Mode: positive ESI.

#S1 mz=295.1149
main peaks: m/z 249.1098 [C12H18NaO4+ loss of CH2O2], 295.1149 [C13H20NaO6+ (precursor)]
other peaks: m/z 130.0056, 191.0682 [C9H12NaO3+ loss of C4H8O3], 231.1008, 277.1045 [C13H18NaO5+ loss of H2O], 277.1525
ID: The ion is C13H20NaO6+. Another ion of the same compound would help confirm this. RT 4.0 min.

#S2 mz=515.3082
main peaks: m/z 100.1122 [C6H14N+], 120.0807 [C8H10N+], 142.1229 [C8H16NO+], 210.1490 [C12H20NO2+], 269.1862 [C14H25N2O3+], 427.3281 [C22H43N4O4+ loss of C2O4]
other peaks: m/z 83.0858, 159.1138 [C7H15N2O2+], 159.1492 [C8H19N2O+], 182.1545 [C11H20NO+], 228.1604 [C12H22NO3+], 268.2019 [C14H26N3O2+], 329.1494, 385.3181 [C20H41N4O3+ loss of C4H2O5], 409.3179 [C22H41N4O3+ loss of C2H2O5], 447.3508
ID: Ion C24H43N4O8+, likely [M+H]+ of C24H42N4O8; structure open. RT 4.5 min.
Candidates for C24H42N4O8 [M+H]+, with the chance of each: O=C(O)CC(=O)NCCCCCCNC(=O)CCCCC(=O)NCCCCCCNC(=O)CC(=O)O (in silico) (18%) | other (82%)

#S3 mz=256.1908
main peaks: m/z 238.1804 [C14H24NO2+ loss of H2O], 256.1909 [C14H26NO3+ (precursor)]
other peaks: m/z 81.0700, 93.0699 [C7H9+ loss of C7H17NO3], 95.0856, 111.0442 [C6H7O2+ loss of C8H19NO], 154.1228 [C9H16NO+ loss of C5H10O2], 196.0980, 203.0708, 220.1694 [C14H22NO+ loss of 2 H2O], 221.0815, 224.0929
ID: The ion is C14H26NO3+. RT 4.4 min.

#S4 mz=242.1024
main peaks: m/z 182.0814 [C9H12NO3+ loss of C2H4O2], 192.0653 [C10H10NO3+ loss of CH6O2], 210.0763 [C10H12NO4+ loss of CH4O]
other peaks: m/z 122.0602, 124.0757, 136.0755 [C8H10NO+ loss of C3H6O4], 164.0694, 168.0656, 178.0956, 196.0972, 206.0891, 242.1026 [C11H16NO5+ (precursor)]
ID: Ion C11H16NO5+, likely [M+H]+ of C11H15NO5; structure open. RT 3.8 min.

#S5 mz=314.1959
main peaks: m/z 88.0758, 165.0912 [C10H13O2+ loss of C6H15NO3], 167.1068 [C10H15O2+ loss of C6H13NO3], 203.0701, 209.1175 [C12H17O3+ loss of C4H11NO2], 251.1279 [C14H19O4+ loss of C2H9NO], 261.1121, 269.1387 [C14H21O5+ loss of C2H7N], 279.1224, 297.1329
other peaks: m/z 121.1012 [C9H13+ loss of C7H15NO5], 123.0803 [C8H11O+ loss of C8H17NO4], 173.0961, 187.1116 [C13H15O+ loss of C3H13NO4], 205.1230 [C13H17O2+ loss of C3H11NO3], 211.0961 [C11H15O4+ loss of C5H13NO], 219.1011 [C13H15O3+ loss of C3H13NO2], 282.1329
ID: The ion is C16H28NO5+. RT 5.0 min.

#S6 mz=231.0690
main peaks: m/z 107.0856 [C8H11+ loss of C2H4O4S], 135.0805 [C9H11O+ loss of CH4O3S], 153.0912 [C9H13O2+ loss of CH2O2S], 168.0782 [C9H12O3+•], 199.0428 [C9H11O3S+ loss of CH4O], 214.0661 [C10H14O3S+•], 216.0455 [C9H12O4S+•], 231.0683 [C10H15O4S+ (precursor)]
other peaks: m/z 93.0698 [C7H9+ loss of C3H6O4S], 111.0806 [C7H11O+ loss of C3H4O3S], 113.0594 [C6H9O2+ loss of C4H6O2S], 125.0960 [C8H13O+ loss of C2H2O3S], 153.0544 [C8H9O3+ loss of C2H6OS], 163.0760 [C10H11O2+ loss of H4O2S], 167.1066 [C10H15O2+ loss of O2S], 181.0857 [C10H13O3+ loss of H2OS], 195.1016, 201.0211 [C8H9O4S+ loss of C2H6]
ID: Ion C10H15O4S+, likely [M+H]+ of C10H14O4S; structure open. RT 4.7 min.
Candidates for C10H14O4S [M+H]+, with the chance of each: 1,2,3-trimethoxy-5-methylsulfinylbenzene, COc1cc(S(C)=O)cc(OC)c1OC (14%) | COc1cc(OC)c([S+](C)[O-])cc1OC (in silico) (9%) | COc1cc([S+](C)[O-])c(C)c(O)c1OC (in silico) (3%) | other (74%)

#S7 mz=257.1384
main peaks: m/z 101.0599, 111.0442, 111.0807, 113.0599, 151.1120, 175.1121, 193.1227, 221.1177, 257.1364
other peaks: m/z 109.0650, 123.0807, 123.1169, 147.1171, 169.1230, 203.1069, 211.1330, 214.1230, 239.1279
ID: Unknown. RT 5.1 min.

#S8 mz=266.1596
main peaks: m/z 111.0442 [C6H7O2+ loss of C5H17NO4], 115.0755 [C6H11O2+ loss of C5H13NO4], 129.0547 [C6H9O3+ loss of C5H15NO3], 143.0705 [C7H11O3+ loss of C4H13NO3], 155.0706 [C8H11O3+ loss of C3H13NO3], 161.0811 [C7H13O4+ loss of C4H11NO2], 173.0811 [C8H13O4+ loss of C3H11NO2], 187.0967 [C9H15O4+ loss of C2H9NO2], 217.1074 [C10H17O5+ loss of CH7NO]
other peaks: m/z 83.0494 [C5H7O+ loss of C6H17NO5], 97.0651 [C6H9O+ loss of C5H15NO5], 117.0548 [C5H9O3+ loss of C6H15NO3], 133.1011 [C10H13+ loss of CH11NO6], 142.0946, 193.1229, 199.0966 [C10H15O4+ loss of CH9NO2], 248.1283, 249.1334 [C11H21O6+ loss of NH3]
ID: Ion C11H24NO6+, likely [M+NH4]+ of C11H20O6; structure open. RT 4.8 min.
Candidates for C11H20O6 [M+NH4]+, with the chance of each: 6-O-[2-(2-hydroxyethoxy)ethyl] 1-O-methyl hexanedioate, COC(=O)CCCCC(=O)OCCOCCO (in silico) (15%) | O=C(O)CCCCCC(=O)OCCOCCO (in silico) (3%) | other (82%)

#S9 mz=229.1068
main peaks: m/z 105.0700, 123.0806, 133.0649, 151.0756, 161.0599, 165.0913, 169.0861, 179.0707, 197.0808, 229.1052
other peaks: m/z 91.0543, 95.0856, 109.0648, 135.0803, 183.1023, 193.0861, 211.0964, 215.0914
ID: Unknown. RT 3.8 min.

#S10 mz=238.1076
main peaks: m/z 124.0758 [C7H10NO+ loss of C5H6O3], 178.0864 [C10H12NO2+ loss of C2H4O2], 238.1077 [C12H16NO4+ (precursor)]
other peaks: m/z 97.0285 [C5H5O2+ loss of C7H11NO2], 101.0599 [C5H9O2+ loss of C7H7NO2], 220.0960
ID: The ion is C12H16NO4+. RT 4.1 min.

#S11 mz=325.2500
main peaks: m/z 114.0915 [C6H12NO+], 131.1180 [C6H15N2O+ loss of C12H18O2], 257.1862 [C13H25N2O3+ loss of C5H8], 325.2488 [C18H33N2O3+ (precursor)]
other peaks: m/z 81.0700 [C6H9+], 85.0650 [C5H9O+], 109.0651 [C7H9O+], 127.0754 [C7H11O2+ loss of C11H22N2O], 143.1184, 199.1807 [C11H23N2O+ loss of C7H10O2], 215.1072, 261.1104, 307.1204
ID: The ion is C18H33N2O3+. RT 4.2 min.

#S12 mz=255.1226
main peaks: m/z 109.0648 [C7H9O+ loss of C6H10O4], 123.0805 [C8H11O+ loss of C5H8O4], 139.1118 [C9H15O+ loss of C4H4O4], 149.0963 [C10H13O+ loss of C3H6O4], 151.0756 [C9H11O2+ loss of C4H8O3], 159.0807 [C11H11O+ loss of C2H8O4], 167.1070 [C10H15O2+ loss of C3H4O3], 173.0963 [C12H13O+ loss of CH6O4], 177.0912 [C11H13O2+ loss of C2H6O3], 191.1068 [C12H15O2+ loss of CH2O2 + H2O], 201.0912 [C13H13O2+ loss of 3 H2O], 209.1176 [C12H17O3+ loss of CH2O2], 219.1019 [C13H15O3+ loss of 2 H2O], 237.1125 [C13H17O4+ loss of H2O], 255.1221 [C13H19O5+ (precursor)]
other peaks: m/z 111.0441 [C6H7O2+ loss of C7H12O3], 121.1012 [C9H13+ loss of C4H6O5], 161.0598 [C10H9O2+ loss of C3H10O3]
ID: The ion is C13H19O5+. RT 4.5 min.

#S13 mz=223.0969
main peaks: m/z 117.0700 [C9H9+ loss of C3H6O4], 123.0805 [C8H11O+ loss of C4H4O3], 131.0858 [C10H11+ loss of C2H4O4], 159.0808 [C11H11O+ loss of CH2O2 + H2O], 163.0755 [C10H11O2+ loss of C2H4O2], 177.0912 [C11H13O2+ loss of CH2O2], 187.0757 [C12H11O2+ loss of 2 H2O], 205.0860 [C12H13O3+ loss of H2O]
other peaks: m/z 91.0543 [C7H7+ loss of C5H8O4], 105.0700 [C8H9+ loss of C4H6O4], 119.0857 [C9H11+ loss of C3H4O4], 135.0808 [C9H11O+ loss of C3H4O3], 145.0651 [C10H9O+ loss of C2H6O3], 149.0963 [C10H13O+ loss of C2H2O3], 161.0964 [C11H13O+ loss of CH2O3], 163.1119, 165.0910, 223.0945 [C12H15O4+ (precursor)]
ID: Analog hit: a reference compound | CC(C(=O)O)=C1CCC2(C)CCC(=O)C(C)C2C1=O | [M+H]+ | delta -42.0470 | -C3H6. Ion C12H15O4+, neutral C12H14O4. Treat the relationship as a lead only. RT 3.8 min.

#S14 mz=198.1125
main peaks: m/z 85.0650 [C5H9O+ loss of C5H7NO2], 138.0914 [C8H12NO+ loss of C2H4O2], 180.1020 [C10H14NO2+ loss of H2O], 198.1125 [C10H16NO3+ (precursor)]
ID: The ion is C10H16NO3+. RT 3.8 min.

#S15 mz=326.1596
main peaks: m/z 80.0497 [C5H6N+], 280.1542 [C15H22NO4+ loss of CH2O2], 326.1602 [C16H24NO6+ (precursor)]
other peaks: m/z 95.0857 [C7H11+], 133.1014 [C10H13+ loss of C6H11NO6], 140.0706 [C7H10NO2+ loss of C9H14O4], 147.1170 [C11H15+ loss of C5H9NO6], 161.0962 [C11H13O+ loss of C5H11NO5], 166.0867 [C9H12NO2+ loss of C7H12O4], 174.1279 [C12H16N+ loss of C4H8O6], 175.1121 [C12H15O+ loss of C4H9NO5], 202.1225 [C13H16NO+ loss of C3H8O5], 203.1067 [C13H15O2+ loss of C3H9NO4], 207.1383 [C13H19O2+ loss of C3H5NO4], 220.1336 [C13H18NO2+ loss of C3H6O4], 234.1489 [C14H20NO2+ loss of C2H4O4], 248.1281 [C14H18NO3+ loss of C2H6O3], 262.1438 [C15H20NO3+ loss of CH2O2 + H2O]
ID: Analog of 3-Pyrrolidineacetic acid, 2-carboxy-4-[(1Z,3E,5R)-5-carboxy-1-methyl-1,3-hexadien-1-yl]-, (2S,3S,4S)- (CC(=CC=CC(C)C(=O)O)C1CNC(C(=O)O)C1CC(=O)O); mass difference +14.0157, +CH2. Formula C16H23NO6, [M+H]+. Likely change: one more CH2 (methylated form or homolog). The scaffold is a hypothesis. RT 4.1 min.

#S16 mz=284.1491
main peaks: m/z 124.0759 [C7H10NO+ loss of C7H12O4], 234.1128 [C13H16NO3+ loss of CH6O2], 252.1232 [C13H18NO4+ loss of CH4O], 266.1388 [C14H20NO4+ loss of H2O]
other peaks: m/z 83.0493 [C5H7O+], 108.0811, 111.0442 [C6H7O2+ loss of C8H15NO3], 136.0759, 188.1073 [C12H14NO+ loss of C2H8O4], 192.1017 [C11H14NO2+ loss of C3H8O3], 216.1027, 248.1284 [C14H18NO3+ loss of 2 H2O], 284.1465 [C14H22NO5+ (precursor)]
ID: Ion formula probably C14H22NO5+. RT 4.4 min.

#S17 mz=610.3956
main peaks: m/z 140.1071 [C8H14NO+], 592.3849 [C33H54NO8+ loss of H2O], 610.3961 [C33H56NO9+ (precursor)]
other peaks: m/z 122.0967 [C8H12N+], 574.3733 [C33H52NO7+ loss of 2 H2O]
ID: Ion formula probably C33H56NO9+. RT 5.1 min.

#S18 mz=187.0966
main peaks: m/z 111.0442 [C6H7O2+ loss of C3H8O2], 155.0705 [C8H11O3+ loss of CH4O], 187.0968 [C9H15O4+ (precursor)]
other peaks: m/z 81.0701 [C6H9+ loss of C3H6O4], 83.0494 [C5H7O+ loss of C4H8O3], 89.0235 [C3H5O3+ loss of C6H10O], 99.0806 [C6H11O+ loss of C3H4O3], 101.0599 [C5H9O2+ loss of C4H6O2], 103.0392 [C4H7O3+ loss of C5H8O], 109.0650 [C7H9O+ loss of C2H6O3], 113.0597 [C6H9O2+ loss of C3H6O2], 115.0755 [C6H11O2+ loss of C3H4O2], 123.9456, 127.0755 [C7H11O2+ loss of C2H4O2], 129.0547 [C6H9O3+ loss of C3H6O], 143.0701, 151.1123, 163.9406
ID: The ion is C9H15O4+. RT 4.8 min.

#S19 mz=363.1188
main peaks: m/z 285.0869 [C15H13N2O4+ loss of C2H6O3], 299.1023 [C16H15N2O4+ loss of CH2O2 + H2O], 327.0977 [C17H15N2O5+ loss of 2 H2O], 345.1086 [C17H17N2O6+ loss of H2O]
other peaks: m/z 178.0500 [C9H8NO3+ loss of C8H11NO4], 185.0715 [C11H9N2O+ loss of C6H10O6], 227.0831, 241.0977 [C14H13N2O2+ loss of C3H6O5], 253.0990, 255.1129 [C15H15N2O2+ loss of C2H4O5], 257.0921, 268.0843, 271.0720 [C14H11N2O4+ loss of C3H8O3], 271.1079 [C15H15N2O3+ loss of C2H4O4], 281.0917 [C16H13N2O3+ loss of CH6O4], 283.1075 [C16H15N2O3+ loss of CH4O4], 301.1181 [C16H17N2O4+ loss of CH2O3], 309.0857
ID: Ion C17H19N2O7+, likely [M+H]+ of C17H18N2O7; structure open. RT 4.3 min.

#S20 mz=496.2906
main peaks: m/z 460.2710 [C26H38NO6+ loss of 2 H2O], 478.2807 [C26H40NO7+ loss of H2O]
other peaks: m/z 95.0494 [C6H7O+], 114.0917 [C6H12NO+], 138.0915 [C8H12NO+], 140.0692, 219.1021, 237.1130 [C13H17O4+], 259.8808, 332.3886
ID: The ion is C26H42NO8+. RT 4.4 min.

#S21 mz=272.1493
main peaks: m/z 117.0700 [C9H9+ loss of C4H13NO5], 131.0858 [C10H11+ loss of C3H11NO5], 159.0808 [C11H11O+ loss of C2H11NO4], 161.0965 [C11H13O+ loss of C2H9NO4], 177.0914 [C11H13O2+ loss of C2H9NO3], 187.0757 [C12H11O2+ loss of CH11NO3], 191.1069 [C12H15O2+ loss of CH7NO3], 205.0864 [C12H13O3+ loss of CH9NO2], 223.0971 [C12H15O4+ loss of CH7NO], 237.1125 [C13H17O4+ loss of H2O + NH3], 255.1229 [C13H19O5+ loss of NH3]
other peaks: m/z 119.0857 [C9H11+ loss of C4H11NO5], 133.1012 [C10H13+ loss of C3H9NO5], 145.0650 [C10H9O+ loss of C3H13NO4], 149.0966 [C10H13O+ loss of C3H9NO4], 161.0603 [C10H9O2+ loss of C3H13NO3], 163.0758 [C10H11O2+ loss of C3H11NO3], 219.1022 [C13H15O3+ loss of 2 H2O + NH3]
ID: Ion C13H22NO5+, likely [M+NH4]+ of C13H18O5; structure open. RT 5.2 min.

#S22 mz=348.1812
main peaks: m/z 348.1813 [C19H26NO5+ (precursor)]
other peaks: m/z 148.0759 [C9H10NO+], 193.0736 [C10H11NO3+•], 194.0815 [C10H12NO3+ loss of C9H14O2], 288.1594 [C17H22NO3+ loss of C2H4O2], 302.1749 [C18H24NO3+ loss of CH2O2], 330.1701 [C19H24NO4+ loss of H2O]
ID: Ion C19H26NO5+, likely [M+H]+ of C19H25NO5; structure open. RT 5.1 min.

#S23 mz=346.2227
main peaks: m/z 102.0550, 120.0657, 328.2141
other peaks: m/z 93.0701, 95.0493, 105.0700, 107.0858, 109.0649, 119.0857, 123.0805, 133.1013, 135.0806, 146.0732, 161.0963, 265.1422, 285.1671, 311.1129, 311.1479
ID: No annotation. RT 4.5 min.

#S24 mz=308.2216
main peaks: m/z 264.2322 [C17H30NO+ loss of CO2], 308.2216 [C18H30NO3+ (precursor)]
other peaks: m/z 246.2218 [C17H28N+ loss of CH2O3]
ID: Ion formula probably C18H30NO3+. RT 4.3 min.

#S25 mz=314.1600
main peaks: m/z 85.0650 [C5H9O+], 111.0443 [C6H7O2+], 167.1069 [C10H15O2+ loss of C5H9NO4], 191.1063 [C12H15O2+ loss of C3H9NO4], 201.0919 [C13H13O2+ loss of C2H11NO4], 209.1167 [C12H17O3+ loss of C3H7NO3], 219.1021 [C13H15O3+ loss of C2H9NO3], 233.1179 [C14H17O3+ loss of CH7NO3], 251.1282 [C14H19O4+ loss of CH5NO2], 261.1116 [C15H17O4+ loss of 2 H2O + NH3], 279.1242 [C15H19O5+ loss of H2O + NH3], 297.1322
other peaks: m/z 88.0760, 105.0702 [C8H9+], 109.0650 [C7H9O+], 123.0918, 203.0705 [C12H11O3+ loss of C3H13NO3], 296.1514
ID: Ion C15H24NO6+, likely [M+NH4]+ of C15H20O6; structure open. RT 4.7 min.

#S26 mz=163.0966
main peaks: m/z 117.0547 [C5H9O3+ loss of C2H6O]
other peaks: m/z 103.0753 [C5H11O2+ loss of C2H4O2], 116.9663, 139.9823
ID: Ion C7H15O4+, likely [M+H]+ of C7H14O4; structure open. RT 3.8 min.

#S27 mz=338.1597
main peaks: m/z 338.1606 [C17H24NO6+ (precursor)]
other peaks: m/z 83.0495 [C5H7O+], 109.0647 [C7H9O+], 111.0442 [C6H7O2+], 131.0704 [C6H11O3+], 163.0756 [C10H11O2+ loss of C7H13NO4], 164.1075 [C10H14NO+ loss of C7H10O5], 165.0915 [C10H13O2+ loss of C7H11NO4], 192.1021 [C11H14NO2+ loss of C6H10O4], 210.1130 [C11H16NO3+ loss of C6H8O3], 256.1353, 274.1475, 278.1397 [C15H20NO4+ loss of C2H4O2], 302.1398 [C17H20NO4+ loss of 2 H2O], 306.1333 [C16H20NO5+ loss of CH4O], 320.1175, 320.1504 [C17H22NO5+ loss of H2O], 321.1332 [C17H21O6+ loss of NH3]
ID: The ion is C17H24NO6+. RT 4.9 min.

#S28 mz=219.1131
main peaks: m/z 159.0921 [C10H11N2+ loss of C2H4O2], 160.0760 [C10H10NO+ loss of C2H5NO], 177.1028 [C10H13N2O+ loss of C2H2O], 201.1032 [C12H13N2O+ loss of H2O], 202.0862 [C12H12NO2+ loss of NH3], 219.1149 [C12H15N2O2+ (precursor)]
other peaks: m/z 120.0811, 131.0858, 132.0811 [C9H10N+ loss of C3H5NO2], 145.1016, 173.0958, 191.1072, 201.1393
ID: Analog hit: C5:0 Serotonin | CCCCC(=O)NCCc1c[nH]c2ccc(O)cc12 | [M+H]+ | delta -42.0470 | -C3H6. That gives C12H14N2O2 ([M+H]+). The formula is firmer than the structure. RT 3.9 min.

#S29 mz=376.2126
main peaks: m/z 376.2129 [C21H30NO5+ (precursor)]
other peaks: m/z 85.0650 [C5H9O+], 112.0760 [C6H10NO+], 139.0758 [C8H11O2+], 192.1022 [C11H14NO2+ loss of C10H16O3], 216.1388 [C14H18NO+ loss of C7H12O4], 232.1338 [C14H18NO2+ loss of C7H12O3], 234.1490 [C14H20NO2+ loss of C7H10O3], 240.1389 [C16H18NO+ loss of C5H12O4], 247.1573 [C15H21NO2+•], 258.1490 [C16H20NO2+ loss of C5H10O3], 260.1275 [C15H18NO3+ loss of C6H12O2], 275.1520 [C16H21NO3+•], 276.1594 [C16H22NO3+ loss of C5H8O2], 280.1703 [C19H22NO+ loss of C2H8O4], 316.1902 [C19H26NO3+ loss of C2H4O2], 340.1906 [C21H26NO3+ loss of 2 H2O], 358.2018 [C21H28NO4+ loss of H2O]
ID: The ion is C21H30NO5+. RT 3.9 min.

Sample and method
Sample origin: Pseudo-nitzschia multiseries
Instrument: Q-Exactive
Material: culture dissolved organic matter
Extract: unfiltered
Data set: Pseudonitzschia Metabolomes
